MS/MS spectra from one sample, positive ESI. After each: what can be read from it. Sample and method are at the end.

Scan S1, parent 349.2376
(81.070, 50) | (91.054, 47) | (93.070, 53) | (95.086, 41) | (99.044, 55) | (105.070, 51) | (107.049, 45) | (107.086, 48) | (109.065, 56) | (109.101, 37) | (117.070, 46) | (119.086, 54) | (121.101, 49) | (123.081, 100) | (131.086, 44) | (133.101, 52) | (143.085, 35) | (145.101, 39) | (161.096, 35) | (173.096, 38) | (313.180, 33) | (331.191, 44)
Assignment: Ion formula C21H33O4+; adduct and structure open. (p = 0.99). RT = 7.4 min.
Peaks: 81.070 = C6H9+; 91.054 = C7H7+; 93.070 = C7H9+; 95.086 = C7H11+; 99.044 = C5H7O2+; 105.070 = C8H9+; 107.049 = C7H7O+; 107.086 = C8H11+; 109.065 = C7H9O+; 109.101 = C8H13+; 117.070 = C9H9+; 119.086 = C9H11+; 131.086 = C10H11+; 143.085 = C11H11+; 145.101 = C11H13+; 161.096 = C11H13O+; 173.096 = C12H13O+

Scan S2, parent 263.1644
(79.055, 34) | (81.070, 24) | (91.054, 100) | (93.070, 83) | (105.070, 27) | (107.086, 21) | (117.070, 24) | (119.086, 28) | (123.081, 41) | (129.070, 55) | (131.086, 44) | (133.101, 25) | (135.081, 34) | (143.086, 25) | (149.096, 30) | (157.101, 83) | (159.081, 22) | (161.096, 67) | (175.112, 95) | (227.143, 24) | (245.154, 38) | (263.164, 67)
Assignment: Ion formula C16H23O3+; adduct and structure open. (p = 1.00). RT = 7.4 min.
Peaks: 79.055 = C6H7+; 81.070 = C6H9+; 91.054 = C7H7+; 93.070 = C7H9+; 105.070 = C8H9+; 107.086 = C8H11+; 117.070 = C9H9+; 119.086 = C9H11+; 129.070 = C10H9+; 131.086 = C10H11+; 135.081 = C9H11O+; 143.086 = C11H11+; 149.096 = C10H13O+; 157.101 = C12H13+; 159.081 = C11H11O+; 161.096 = C11H13O+; 175.112 = C12H15O+ (C4H8O2 lost); 227.143 = C16H19O+ (2 H2O lost); 245.154 = C16H21O2+ (H2O lost); 263.164 = precursor

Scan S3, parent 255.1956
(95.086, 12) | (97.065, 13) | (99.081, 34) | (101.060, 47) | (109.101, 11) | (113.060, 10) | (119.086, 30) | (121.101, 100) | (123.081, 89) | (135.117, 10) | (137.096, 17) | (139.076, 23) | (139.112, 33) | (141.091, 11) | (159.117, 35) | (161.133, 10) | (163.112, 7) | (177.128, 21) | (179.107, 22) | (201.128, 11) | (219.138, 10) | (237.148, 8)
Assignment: Ion formula C15H27O3+; adduct and structure open. (p = 1.00). RT = 7.4 min.
Peaks: 95.086 = C7H11+; 97.065 = C6H9O+; 99.081 = C6H11O+; 101.060 = C5H9O2+; 109.101 = C8H13+; 113.060 = C6H9O2+; 119.086 = C9H11+; 135.117 = C10H15+; 139.076 = C8H11O2+; 139.112 = C9H15O+; 141.091 = C8H13O2+; 159.117 = C12H15+ (C3H12O3 lost); 161.133 = C12H17+ (C3H10O3 lost); 177.128 = C12H17O+ (C3H10O2 lost)

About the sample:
Organism or sample type: Pseudo-nitzschia cuspidata
Instrument: Q Exactive
Study design: Cultures of the diatom Pseudo-nitzschia cuspidata treated with jasmonic acid were analysed by LC-MS on a Q Exactive, alongside domoic acid and related standards, blanks and QC runs.
This injection: treatment: jasmonic acid; method: Q Exactive
Study: 220420 PcuspJA EnvMetabOrbi
